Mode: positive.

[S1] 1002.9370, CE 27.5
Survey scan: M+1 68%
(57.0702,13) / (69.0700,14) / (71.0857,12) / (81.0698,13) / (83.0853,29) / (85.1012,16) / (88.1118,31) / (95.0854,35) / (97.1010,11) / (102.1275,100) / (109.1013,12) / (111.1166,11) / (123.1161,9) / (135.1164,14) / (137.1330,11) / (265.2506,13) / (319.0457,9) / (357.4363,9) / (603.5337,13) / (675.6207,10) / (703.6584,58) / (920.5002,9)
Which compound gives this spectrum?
Composition C64H124NO6+; not identified further. Class: Glycerolipids. (p = 0.98). RT = 26.0 min.
Annotated peaks: 57.0702 C4H9+; 69.0700 C5H9+; 71.0857 C5H11+; 81.0698 C6H9+; 83.0853 C6H11+; 85.1012 C6H13+; 95.0854 C7H11+; 97.1010 C7H13+; 109.1013 C8H13+; 111.1166 C8H15+; 123.1161 C9H15+; 135.1164 C10H15+; 137.1330 C10H17+; 603.5337 C39H71O4+; 703.6584 C46H87O4+

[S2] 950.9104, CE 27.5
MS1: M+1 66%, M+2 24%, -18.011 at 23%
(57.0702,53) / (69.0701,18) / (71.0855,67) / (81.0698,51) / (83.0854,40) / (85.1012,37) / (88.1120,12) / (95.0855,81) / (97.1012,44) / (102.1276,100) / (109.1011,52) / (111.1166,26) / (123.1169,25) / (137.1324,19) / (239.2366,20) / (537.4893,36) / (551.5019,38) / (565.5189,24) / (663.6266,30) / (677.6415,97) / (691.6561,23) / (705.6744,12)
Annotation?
Composition C60H120NO6+; not identified further. Class: Glycerolipids. (p = 0.98). RT = 26.0 min.
Annotated peaks: 57.0702 C4H9+; 69.0701 C5H9+; 71.0855 C5H11+; 81.0698 C6H9+; 83.0854 C6H11+; 85.1012 C6H13+; 95.0855 C7H11+; 97.1012 C7H13+; 109.1011 C8H13+; 111.1166 C8H15+; 123.1169 C9H15+; 137.1324 C10H17+; 239.2366 C16H31O+; 551.5019 C35H67O4+; 565.5189 C36H69O4+; 663.6266 C43H83O4+; 677.6415 C44H85O4+; 705.6744 C46H89O4+

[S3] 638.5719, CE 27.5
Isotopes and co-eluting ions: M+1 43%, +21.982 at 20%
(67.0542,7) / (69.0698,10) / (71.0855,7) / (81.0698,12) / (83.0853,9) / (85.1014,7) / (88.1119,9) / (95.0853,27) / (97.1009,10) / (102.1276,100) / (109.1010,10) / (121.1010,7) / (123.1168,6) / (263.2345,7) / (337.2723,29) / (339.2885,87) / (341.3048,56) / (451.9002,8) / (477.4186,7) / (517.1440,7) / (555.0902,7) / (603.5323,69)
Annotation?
Composition C39H76NO5+; not identified further. Class: Glycerolipids. (p = 0.99). RT = 26.0 min.
Annotated peaks: 67.0542 C5H7+; 69.0698 C5H9+; 71.0855 C5H11+; 81.0698 C6H9+; 83.0853 C6H11+; 85.1014 C6H13+; 95.0853 C7H11+; 97.1009 C7H13+; 109.1010 C8H13+; 121.1010 C9H13+; 123.1168 C9H15+; 337.2723 C21H37O3+; 339.2885 C21H39O3+; 341.3048 C21H41O3+; 603.5323 C39H71O4+

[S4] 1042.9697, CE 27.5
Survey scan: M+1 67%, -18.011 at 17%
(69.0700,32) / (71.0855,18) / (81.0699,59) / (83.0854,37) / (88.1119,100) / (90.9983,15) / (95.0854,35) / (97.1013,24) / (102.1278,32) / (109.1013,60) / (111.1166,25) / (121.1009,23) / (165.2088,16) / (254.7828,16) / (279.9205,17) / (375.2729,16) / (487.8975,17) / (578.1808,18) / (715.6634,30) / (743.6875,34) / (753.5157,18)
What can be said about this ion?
Composition C67H128NO6+; not identified further. Class: Glycerolipids. (p = 1.00). RT = 26.1 min.
Annotated peaks: 69.0700 C5H9+; 71.0855 C5H11+; 81.0699 C6H9+; 83.0854 C6H11+; 95.0854 C7H11+; 97.1013 C7H13+; 109.1013 C8H13+; 111.1166 C8H15+; 121.1009 C9H13+; 375.2729 C20H39O6+; 743.6875 C49H91O4+

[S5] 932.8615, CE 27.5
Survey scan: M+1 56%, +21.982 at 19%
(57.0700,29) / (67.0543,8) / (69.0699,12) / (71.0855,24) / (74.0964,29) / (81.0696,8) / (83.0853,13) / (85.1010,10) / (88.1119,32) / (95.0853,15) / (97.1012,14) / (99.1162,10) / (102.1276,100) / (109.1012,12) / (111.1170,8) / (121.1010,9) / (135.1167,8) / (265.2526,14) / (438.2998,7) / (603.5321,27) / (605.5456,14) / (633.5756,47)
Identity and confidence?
Composition C59H114NO6+; not identified further. (p = 0.96). RT = 26.1 min.
Annotated peaks: 57.0700 C4H9+; 67.0543 C5H7+; 69.0699 C5H9+; 71.0855 C5H11+; 81.0696 C6H9+; 83.0853 C6H11+; 85.1010 C6H13+; 95.0853 C7H11+; 97.1012 C7H13+; 99.1162 C7H15+; 109.1012 C8H13+; 111.1170 C8H15+; 121.1010 C9H13+; 135.1167 C10H15+; 265.2526 C18H33O+; 603.5321 C39H71O4+

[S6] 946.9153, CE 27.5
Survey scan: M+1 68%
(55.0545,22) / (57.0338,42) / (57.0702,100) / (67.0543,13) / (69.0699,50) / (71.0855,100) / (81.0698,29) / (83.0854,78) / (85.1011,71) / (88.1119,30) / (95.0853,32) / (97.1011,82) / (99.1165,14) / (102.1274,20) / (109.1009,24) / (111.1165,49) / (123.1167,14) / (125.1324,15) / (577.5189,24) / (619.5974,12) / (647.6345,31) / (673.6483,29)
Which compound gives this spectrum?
Composition C61H120NO5+; not identified further. Another ion of the same compound would help confirm this. (p = 0.91). RT = 26.2 min.
Annotated peaks: 55.0545 C4H7+; 57.0338 C3H5O+; 57.0702 C4H9+; 67.0543 C5H7+; 69.0699 C5H9+; 71.0855 C5H11+; 81.0698 C6H9+; 83.0854 C6H11+; 85.1011 C6H13+; 88.1119 C5H14N+; 95.0853 C7H11+; 97.1011 C7H13+; 99.1165 C7H15+; 102.1274 C6H16N+; 109.1009 C8H13+; 111.1165 C8H15+; 123.1167 C9H15+; 125.1324 C9H17+; 577.5189 C37H69O4+; 647.6345 C43H83O3+; 673.6483 C45H85O3+

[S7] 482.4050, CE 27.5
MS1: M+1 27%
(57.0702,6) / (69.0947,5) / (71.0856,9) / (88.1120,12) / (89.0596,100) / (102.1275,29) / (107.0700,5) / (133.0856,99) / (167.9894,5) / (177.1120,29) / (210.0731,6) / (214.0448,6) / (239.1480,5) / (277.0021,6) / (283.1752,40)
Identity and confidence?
Composition C25H56NO7+; not identified further. Class: Organooxygen compounds. (p = 0.98). RT = 26.2 min.
Annotated peaks: 57.0702 C4H9+; 71.0856 C5H11+; 107.0700 C4H11O3+; 239.1480 C10H23O6+; 283.1752 C12H27O7+

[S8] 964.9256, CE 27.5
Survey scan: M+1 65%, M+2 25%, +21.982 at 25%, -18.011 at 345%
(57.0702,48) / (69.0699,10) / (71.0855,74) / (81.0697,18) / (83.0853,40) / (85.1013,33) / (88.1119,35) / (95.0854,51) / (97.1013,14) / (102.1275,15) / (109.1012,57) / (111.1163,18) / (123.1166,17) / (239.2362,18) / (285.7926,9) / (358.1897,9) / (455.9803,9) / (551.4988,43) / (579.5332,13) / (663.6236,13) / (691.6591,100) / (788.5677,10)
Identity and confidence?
Composition C61H122NO6+; not identified further. Class: Glycerolipids. (p = 0.98). RT = 26.3 min.
Annotated peaks: 57.0702 C4H9+; 69.0699 C5H9+; 71.0855 C5H11+; 81.0697 C6H9+; 83.0853 C6H11+; 85.1013 C6H13+; 95.0854 C7H11+; 97.1013 C7H13+; 109.1012 C8H13+; 111.1163 C8H15+; 123.1166 C9H15+; 239.2362 C16H31O+; 579.5332 C37H71O4+; 691.6591 C45H87O4+

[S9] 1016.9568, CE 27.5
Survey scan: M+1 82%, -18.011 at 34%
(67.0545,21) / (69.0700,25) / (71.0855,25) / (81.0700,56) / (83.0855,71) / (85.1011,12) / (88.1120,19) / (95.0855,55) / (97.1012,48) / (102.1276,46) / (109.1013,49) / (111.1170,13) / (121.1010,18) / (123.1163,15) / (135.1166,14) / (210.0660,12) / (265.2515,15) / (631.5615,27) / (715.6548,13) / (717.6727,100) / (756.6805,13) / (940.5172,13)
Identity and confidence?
Composition C65H126NO6+; not identified further. (p = 0.95). RT = 26.3 min.
Annotated peaks: 67.0545 C5H7+; 69.0700 C5H9+; 71.0855 C5H11+; 81.0700 C6H9+; 83.0855 C6H11+; 85.1011 C6H13+; 95.0855 C7H11+; 97.1012 C7H13+; 109.1013 C8H13+; 111.1170 C8H15+; 121.1010 C9H13+; 123.1163 C9H15+; 135.1166 C10H15+; 265.2515 C18H33O+; 717.6727 C47H89O4+

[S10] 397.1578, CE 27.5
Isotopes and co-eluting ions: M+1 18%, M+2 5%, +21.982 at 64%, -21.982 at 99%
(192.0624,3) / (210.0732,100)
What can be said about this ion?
Composition C16H26N2NaO8+; not identified further. (p = 0.95). RT = 26.5 min.
Annotated peaks: 210.0732 C8H13NNaO4+

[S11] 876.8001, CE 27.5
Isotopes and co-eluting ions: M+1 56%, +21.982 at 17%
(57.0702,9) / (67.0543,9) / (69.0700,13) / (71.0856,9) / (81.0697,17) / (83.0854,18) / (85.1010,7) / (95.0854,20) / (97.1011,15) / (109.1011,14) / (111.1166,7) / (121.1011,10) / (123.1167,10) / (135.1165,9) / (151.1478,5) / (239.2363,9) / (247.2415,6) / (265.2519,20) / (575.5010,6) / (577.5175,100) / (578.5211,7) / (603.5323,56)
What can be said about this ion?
triacylglycerol; TG 52:2; C55H102O6; [M+NH4]+. RT = 26.5 min.
Annotated peaks: 57.0702 C4H9+; 67.0543 C5H7+; 69.0700 C5H9+; 71.0856 C5H11+; 81.0697 C6H9+; 83.0854 C6H11+; 85.1010 C6H13+; 95.0854 C7H11+; 97.1011 C7H13+; 109.1011 C8H13+; 111.1166 C8H15+; 121.1011 C9H13+; 123.1167 C9H15+; 135.1165 C10H15+; 151.1478 C11H19+; 239.2363 C16H31O+; 247.2415 C18H31+; 265.2519 C18H33O+; 575.5010 C37H67O4+; 577.5175 C37H69O4+; 603.5323 C39H71O4+

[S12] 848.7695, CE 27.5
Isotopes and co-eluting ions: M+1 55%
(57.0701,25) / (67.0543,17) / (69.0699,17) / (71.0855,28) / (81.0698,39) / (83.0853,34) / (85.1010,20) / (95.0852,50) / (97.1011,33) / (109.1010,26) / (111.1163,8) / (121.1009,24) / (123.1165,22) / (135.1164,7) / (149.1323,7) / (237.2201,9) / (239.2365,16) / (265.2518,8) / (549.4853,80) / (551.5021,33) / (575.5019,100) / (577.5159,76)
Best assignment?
[M+NH4]+ of TG 50:2, C53H98O6 (rule-based lipid annotation). RT = 26.5 min.
Annotated peaks: 57.0701 C4H9+; 67.0543 C5H7+; 69.0699 C5H9+; 71.0855 C5H11+; 81.0698 C6H9+; 83.0853 C6H11+; 85.1010 C6H13+; 95.0852 C7H11+; 97.1011 C7H13+; 109.1010 C8H13+; 111.1163 C8H15+; 121.1009 C9H13+; 123.1165 C9H15+; 135.1164 C10H15+; 149.1323 C11H17+; 237.2201 C16H29O+; 239.2365 C16H31O+; 265.2518 C18H33O+; 549.4853 C35H65O4+; 551.5021 C35H67O4+; 575.5019 C37H67O4+; 577.5159 C37H69O4+

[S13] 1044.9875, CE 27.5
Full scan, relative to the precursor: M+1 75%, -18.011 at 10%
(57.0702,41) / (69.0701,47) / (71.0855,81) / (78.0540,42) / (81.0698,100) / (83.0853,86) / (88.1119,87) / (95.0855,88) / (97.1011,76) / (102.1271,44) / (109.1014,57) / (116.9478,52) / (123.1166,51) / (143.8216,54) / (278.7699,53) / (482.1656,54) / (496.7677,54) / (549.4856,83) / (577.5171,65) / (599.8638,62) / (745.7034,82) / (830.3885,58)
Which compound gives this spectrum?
Composition C67H130NO6+; not identified further. Class: Glycerolipids. (p = 1.00). RT = 26.5 min.
Annotated peaks: 57.0702 C4H9+; 69.0701 C5H9+; 71.0855 C5H11+; 81.0698 C6H9+; 83.0853 C6H11+; 95.0855 C7H11+; 97.1011 C7H13+; 109.1014 C8H13+; 123.1166 C9H15+; 577.5171 C37H69O4+; 745.7034 C49H93O4+

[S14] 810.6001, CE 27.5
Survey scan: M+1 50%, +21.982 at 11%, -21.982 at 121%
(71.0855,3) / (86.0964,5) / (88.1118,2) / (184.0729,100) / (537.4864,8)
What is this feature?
phosphatidylcholine; PC 38:4; C46H84NO8P; [M+H]+. RT = 26.6 min.
Annotated peaks: 86.0964 C5H12N+; 537.4864 C34H65O4+

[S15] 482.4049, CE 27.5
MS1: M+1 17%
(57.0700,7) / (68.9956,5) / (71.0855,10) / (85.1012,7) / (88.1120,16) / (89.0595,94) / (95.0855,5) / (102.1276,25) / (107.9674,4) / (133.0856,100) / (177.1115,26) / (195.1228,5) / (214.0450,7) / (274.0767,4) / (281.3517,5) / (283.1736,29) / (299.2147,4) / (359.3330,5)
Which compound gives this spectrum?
Composition C25H56NO7+; not identified further. Class: Organooxygen compounds. (p = 0.98). RT = 26.6 min.
Annotated peaks: 57.0700 C4H9+; 71.0855 C5H11+; 85.1012 C6H13+; 95.0855 C7H11+; 195.1228 C8H19O5+; 283.1736 C12H27O7+

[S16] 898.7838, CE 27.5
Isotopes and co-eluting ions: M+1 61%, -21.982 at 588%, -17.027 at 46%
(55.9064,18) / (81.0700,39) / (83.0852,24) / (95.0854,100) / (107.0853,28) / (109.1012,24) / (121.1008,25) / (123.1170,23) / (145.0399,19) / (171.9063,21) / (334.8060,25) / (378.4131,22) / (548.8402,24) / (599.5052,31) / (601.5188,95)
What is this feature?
Likely formula C57H100O6 ([M+NH4]+, ion C57H104NO6+). Class: Glycerolipids. (p = 0.94). RT = 26.6 min.
Annotated peaks: 81.0700 C6H9+; 83.0852 C6H11+; 95.0854 C7H11+; 107.0853 C8H11+; 109.1012 C8H13+; 121.1008 C9H13+; 123.1170 C9H15+; 601.5188 C39H69O4+

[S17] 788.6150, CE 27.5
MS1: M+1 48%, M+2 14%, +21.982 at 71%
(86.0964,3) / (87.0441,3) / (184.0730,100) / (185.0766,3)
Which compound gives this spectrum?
[M+H]+ of PC 36:1, C44H86NO8P (rule-based lipid annotation). Sum composition; the individual chains are not resolved. RT = 26.7 min

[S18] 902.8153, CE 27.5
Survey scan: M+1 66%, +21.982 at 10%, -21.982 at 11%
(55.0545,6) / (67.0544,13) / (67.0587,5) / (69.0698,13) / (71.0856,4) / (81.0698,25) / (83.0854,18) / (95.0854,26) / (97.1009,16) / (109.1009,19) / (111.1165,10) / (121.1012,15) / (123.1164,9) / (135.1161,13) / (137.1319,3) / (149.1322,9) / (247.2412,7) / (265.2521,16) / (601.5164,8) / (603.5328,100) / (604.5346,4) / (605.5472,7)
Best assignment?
Level 3: TG 54:3 | C57H104O6 | [M+NH4]+. Sum composition; the individual chains are not resolved. RT = 26.8 min.
Annotated peaks: 55.0545 C4H7+; 67.0544 C5H7+; 69.0698 C5H9+; 81.0698 C6H9+; 83.0854 C6H11+; 95.0854 C7H11+; 97.1009 C7H13+; 109.1009 C8H13+; 111.1165 C8H15+; 121.1012 C9H13+; 123.1164 C9H15+; 135.1161 C10H15+; 149.1322 C11H17+; 247.2412 C18H31+; 265.2521 C18H33O+; 601.5164 C39H69O4+; 603.5328 C39H71O4+; 605.5472 C39H73O4+

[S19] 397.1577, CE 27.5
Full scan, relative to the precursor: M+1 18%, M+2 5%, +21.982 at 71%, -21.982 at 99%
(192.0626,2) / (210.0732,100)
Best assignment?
Composition C16H26N2NaO8+; not identified further. (p = 0.95). RT = 26.8 min.
Annotated peaks: 210.0732 C8H13NNaO4+

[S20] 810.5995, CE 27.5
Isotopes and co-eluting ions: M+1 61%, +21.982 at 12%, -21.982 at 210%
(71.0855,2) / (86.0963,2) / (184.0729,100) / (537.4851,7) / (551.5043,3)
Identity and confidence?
phosphatidylcholine; PC 38:4; C46H84NO8P; [M+H]+. Only the total of carbons and double bonds is known. RT = 26.9 min.
Annotated peaks: 537.4851 C34H65O4+

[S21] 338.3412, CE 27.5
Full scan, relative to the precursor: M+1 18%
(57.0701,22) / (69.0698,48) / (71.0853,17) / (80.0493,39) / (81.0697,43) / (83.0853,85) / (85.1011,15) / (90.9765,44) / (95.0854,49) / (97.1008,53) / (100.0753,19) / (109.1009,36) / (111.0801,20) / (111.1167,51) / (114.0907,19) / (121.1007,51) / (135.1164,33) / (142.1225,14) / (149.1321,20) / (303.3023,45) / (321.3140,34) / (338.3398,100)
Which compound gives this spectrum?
Likely formula C22H43NO ([M+H]+, ion C22H44NO+). Class: Fatty Acyls. (p = 0.91). RT = 27.2 min.
Annotated peaks: 57.0701 C4H9+; 69.0698 C5H9+; 71.0853 C5H11+; 80.0493 C5H6N+; 81.0697 C6H9+; 83.0853 C6H11+; 85.1011 C6H13+; 95.0854 C7H11+; 97.1008 C7H13+; 100.0753 C5H10NO+; 109.1009 C8H13+; 111.0801 C7H11O+; 111.1167 C8H15+; 114.0907 C6H12NO+; 121.1007 C9H13+; 135.1164 C10H15+; 142.1225 C8H16NO+; 149.1321 C11H17+; 321.3140 C22H41O+; 338.3398 precursor

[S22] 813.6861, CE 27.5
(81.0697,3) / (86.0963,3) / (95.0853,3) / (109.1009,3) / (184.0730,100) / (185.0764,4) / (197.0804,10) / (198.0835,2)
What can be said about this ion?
Likely formula C47H93N2O6P ([M+H]+, ion C47H94N2O6P+). Class: Sphingolipids. (p = 0.95). RT = 27.4 min

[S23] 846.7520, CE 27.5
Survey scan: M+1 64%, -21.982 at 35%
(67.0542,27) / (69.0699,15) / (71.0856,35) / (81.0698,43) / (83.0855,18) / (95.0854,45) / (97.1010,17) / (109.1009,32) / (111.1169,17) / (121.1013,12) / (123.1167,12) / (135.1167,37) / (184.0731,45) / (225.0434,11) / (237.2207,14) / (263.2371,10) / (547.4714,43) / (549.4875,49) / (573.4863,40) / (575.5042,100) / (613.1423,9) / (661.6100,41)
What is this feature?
[M+NH4]+ of TG 50:3, C53H96O6 (rule-based lipid annotation). RT = 27.5 min.
Annotated peaks: 67.0542 C5H7+; 69.0699 C5H9+; 71.0856 C5H11+; 81.0698 C6H9+; 83.0855 C6H11+; 95.0854 C7H11+; 97.1010 C7H13+; 109.1009 C8H13+; 111.1169 C8H15+; 121.1013 C9H13+; 123.1167 C9H15+; 135.1167 C10H15+; 237.2207 C16H29O+; 263.2371 C18H31O+; 547.4714 C35H63O4+; 549.4875 C35H65O4+; 573.4863 C37H65O4+; 575.5042 C37H67O4+; 661.6100 C43H81O4+

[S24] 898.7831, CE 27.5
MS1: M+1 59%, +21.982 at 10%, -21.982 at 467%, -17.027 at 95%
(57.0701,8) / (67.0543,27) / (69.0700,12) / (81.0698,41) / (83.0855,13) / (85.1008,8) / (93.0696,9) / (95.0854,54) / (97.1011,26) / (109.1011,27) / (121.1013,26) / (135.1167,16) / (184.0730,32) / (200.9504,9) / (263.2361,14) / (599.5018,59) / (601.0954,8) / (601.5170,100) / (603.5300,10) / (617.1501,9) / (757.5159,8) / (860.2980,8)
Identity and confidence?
Lipid: TG 54:5 (C57H100O6, [M+NH4]+). Only the total of carbons and double bonds is known. RT = 27.5 min.
Annotated peaks: 57.0701 C4H9+; 67.0543 C5H7+; 69.0700 C5H9+; 81.0698 C6H9+; 83.0855 C6H11+; 85.1008 C6H13+; 93.0696 C7H9+; 95.0854 C7H11+; 97.1011 C7H13+; 109.1011 C8H13+; 121.1013 C9H13+; 135.1167 C10H15+; 263.2361 C18H31O+; 599.5018 C39H67O4+; 601.5170 C39H69O4+

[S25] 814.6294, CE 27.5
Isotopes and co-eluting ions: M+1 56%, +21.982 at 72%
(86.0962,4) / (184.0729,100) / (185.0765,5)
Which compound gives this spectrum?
Level 3: PC 38:2 | C46H88NO8P | [M+H]+. Sum composition; the individual chains are not resolved. RT = 27.5 min

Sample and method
Acquired on: Thermo Q Exactive Orbitrap
This injection: run type: pooled QC; method: positive mode; chromatography: Reversed phase; Imtakt Cadenza CD-C18 (150 x 2.1mm, 3um); genotype: CHCHD10 S55L Het; sample source: Heart
Data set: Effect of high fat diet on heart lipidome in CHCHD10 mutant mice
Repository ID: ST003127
